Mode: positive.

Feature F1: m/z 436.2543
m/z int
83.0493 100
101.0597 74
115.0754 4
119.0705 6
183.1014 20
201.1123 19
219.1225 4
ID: C20H38NO9+; most likely C20H34O9 as [M+NH4]+. No structure assigned. (p = 0.99). Retention time: 246 s.
Peak formulas, by exact mass: 219.1225 C10H19O5+; 201.1123 C10H17O4+; 183.1014 C10H15O3+; 119.0705 C5H11O3+; 115.0754 C6H11O2+; 101.0597 C5H9O2+; 83.0493 C5H7O+

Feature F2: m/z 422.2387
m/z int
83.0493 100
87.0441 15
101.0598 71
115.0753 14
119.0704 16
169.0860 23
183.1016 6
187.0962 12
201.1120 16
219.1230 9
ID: C19H36NO9+; most likely C19H32O9 as [M+NH4]+. No structure assigned. (p = 0.97). Retention time: 248 s.
Peak formulas, by exact mass: 219.1230 C10H19O5+; 201.1120 C10H17O4+; 187.0962 C9H15O4+; 183.1016 C10H15O3+; 169.0860 C9H13O3+; 119.0704 C5H11O3+; 115.0753 C6H11O2+; 101.0598 C5H9O2+; 87.0441 C4H7O2+; 83.0493 C5H7O+

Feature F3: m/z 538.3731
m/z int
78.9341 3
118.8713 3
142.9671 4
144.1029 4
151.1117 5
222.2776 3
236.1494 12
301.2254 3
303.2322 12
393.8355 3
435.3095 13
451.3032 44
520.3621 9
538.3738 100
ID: Best formula C30H51NO7 as [M+H]+; not identified further. Retention time: 250 s.
Peak formulas, by exact mass: 538.3738 C30H52NO7+ (precursor); 520.3621 C30H50NO6+ loss of H2O; 451.3032 C26H43O6+ loss of C4H9NO; 435.3095 C26H43O5+ loss of C4H9NO2; 303.2322 C20H31O2+; 236.1494 C10H22NO5+; 151.1117 C10H15O+; 144.1029 C7H14NO2+

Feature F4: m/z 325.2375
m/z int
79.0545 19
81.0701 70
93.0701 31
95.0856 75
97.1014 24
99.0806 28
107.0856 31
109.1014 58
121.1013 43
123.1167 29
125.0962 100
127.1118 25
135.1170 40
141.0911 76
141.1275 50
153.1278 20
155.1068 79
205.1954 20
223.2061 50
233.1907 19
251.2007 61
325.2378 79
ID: The ion is C19H33O4+. (p = 0.99). Retention time: 270 s.
Peak formulas, by exact mass: 325.2378 C19H33O4+ (precursor); 251.2007 C16H27O2+ loss of C3H6O2; 233.1907 C16H25O+ loss of C3H8O3; 223.2061 C15H27O+ loss of C4H6O3; 205.1954 C15H25+ loss of C4H8O4; 155.1068 C9H15O2+ loss of C10H18O2; 153.1278 C10H17O+ loss of C9H16O3; 141.1275 C9H17O+ loss of C10H16O3; 141.0911 C8H13O2+ loss of C11H20O2; 135.1170 C10H15+ loss of C9H18O4; 127.1118 C8H15O+ loss of C11H18O3; 125.0962 C8H13O+; 123.1167 C9H15+; 121.1013 C9H13+; 109.1014 C8H13+; 107.0856 C8H11+; 99.0806 C6H11O+; 97.1014 C7H13+; 95.0856 C7H11+; 93.0701 C7H9+; 81.0701 C6H9+; 79.0545 C6H7+

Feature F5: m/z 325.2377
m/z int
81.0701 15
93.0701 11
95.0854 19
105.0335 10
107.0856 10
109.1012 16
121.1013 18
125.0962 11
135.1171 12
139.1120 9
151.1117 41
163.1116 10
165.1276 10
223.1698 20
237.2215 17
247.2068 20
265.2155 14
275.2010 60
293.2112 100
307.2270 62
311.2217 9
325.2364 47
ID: The ion is C19H33O4+. (p = 1.00). Retention time: 283 s.
Peak formulas, by exact mass: 325.2364 C19H33O4+ (precursor); 311.2217 C18H31O4+ loss of CH2; 307.2270 C19H31O3+ loss of H2O; 293.2112 C18H29O3+ loss of CH4O; 275.2010 C18H27O2+ loss of CH6O2; 265.2155 C17H29O2+ loss of C2H4O2; 247.2068 C17H27O+ loss of C2H6O3; 237.2215 C16H29O+ loss of C3H4O3; 223.1698 C14H23O2+ loss of C5H10O2; 165.1276 C11H17O+ loss of C8H16O3; 163.1116 C11H15O+ loss of C8H18O3; 151.1117 C10H15O+ loss of C9H18O3; 139.1120 C9H15O+ loss of C10H18O3; 135.1171 C10H15+ loss of C9H18O4; 125.0962 C8H13O+; 121.1013 C9H13+; 109.1012 C8H13+; 107.0856 C8H11+; 105.0335 C7H5O+; 95.0854 C7H11+; 93.0701 C7H9+; 81.0701 C6H9+

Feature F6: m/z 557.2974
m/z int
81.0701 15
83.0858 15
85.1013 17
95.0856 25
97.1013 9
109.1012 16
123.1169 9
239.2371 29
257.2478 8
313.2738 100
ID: C25H49O11S+; most likely C25H48O11S as [M+H]+. No structure assigned. Class: Glycerolipids. (p = 0.95). Retention time: 290 s.
Peak formulas, by exact mass: 313.2738 C19H37O3+; 257.2478 C16H33O2+; 239.2371 C16H31O+; 123.1169 C9H15+; 109.1012 C8H13+; 97.1013 C7H13+; 95.0856 C7H11+; 85.1013 C6H13+; 83.0858 C6H11+; 81.0701 C6H9+

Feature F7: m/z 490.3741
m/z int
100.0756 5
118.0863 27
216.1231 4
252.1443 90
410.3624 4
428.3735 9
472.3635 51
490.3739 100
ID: Best ion formula, uncertain: C26H52NO7+. (p = 0.90). Retention time: 313 s.
Peak formulas, by exact mass: 490.3739 C26H52NO7+ (precursor); 472.3635 C26H50NO6+ loss of H2O; 428.3735 C25H50NO4+ loss of CH2O3; 410.3624 C25H48NO3+ loss of CH4O4; 252.1443 C10H22NO6+; 216.1231 C10H18NO4+; 118.0863 C5H12NO2+; 100.0756 C5H10NO+

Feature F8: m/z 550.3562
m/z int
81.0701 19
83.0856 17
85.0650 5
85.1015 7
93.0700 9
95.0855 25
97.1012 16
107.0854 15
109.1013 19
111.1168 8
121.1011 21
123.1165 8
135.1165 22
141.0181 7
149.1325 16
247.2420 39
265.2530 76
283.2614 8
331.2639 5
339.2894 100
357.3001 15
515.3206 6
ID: C27H52NO10+; most likely C27H48O10 as [M+NH4]+. No structure assigned. (p = 0.99). Retention time: 322 s.
Peak formulas, by exact mass: 515.3206 C27H47O9+ loss of H2O + NH3; 357.3001 C21H41O4+ loss of C6H11NO6; 339.2894 C21H39O3+; 265.2530 C18H33O+; 247.2420 C18H31+; 149.1325 C11H17+; 141.0181 C6H5O4+; 135.1165 C10H15+; 123.1165 C9H15+; 121.1011 C9H13+; 111.1168 C8H15+; 109.1013 C8H13+; 107.0854 C8H11+; 97.1012 C7H13+; 95.0855 C7H11+; 93.0700 C7H9+; 85.1015 C6H13+; 85.0650 C5H9O+; 83.0856 C6H11+; 81.0701 C6H9+
Ranked candidates for C27H48O10 [M+NH4]+: CCCCCCCCC=CCCCCCCCC(=O)OCC(O)COC1OC(C(=O)O)C(O)C(O)C1O (in silico), p=0.06; CCCCCCCCC=CCCCCCCCC(=O)OCC(CO)OC1OC(C(=O)O)C(O)C(O)C1O (in silico), p=0.06; something else, p=0.88

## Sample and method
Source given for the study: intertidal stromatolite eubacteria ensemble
Mass spectrometer: Q Exactive
Preparation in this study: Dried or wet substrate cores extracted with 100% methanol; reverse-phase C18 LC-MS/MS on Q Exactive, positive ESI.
Sample metadata: method: C18 reverse phase, positive ESI, Q Exactive; core depth: top; material: stromatolite substrate core; extract: methanol (100%)
Data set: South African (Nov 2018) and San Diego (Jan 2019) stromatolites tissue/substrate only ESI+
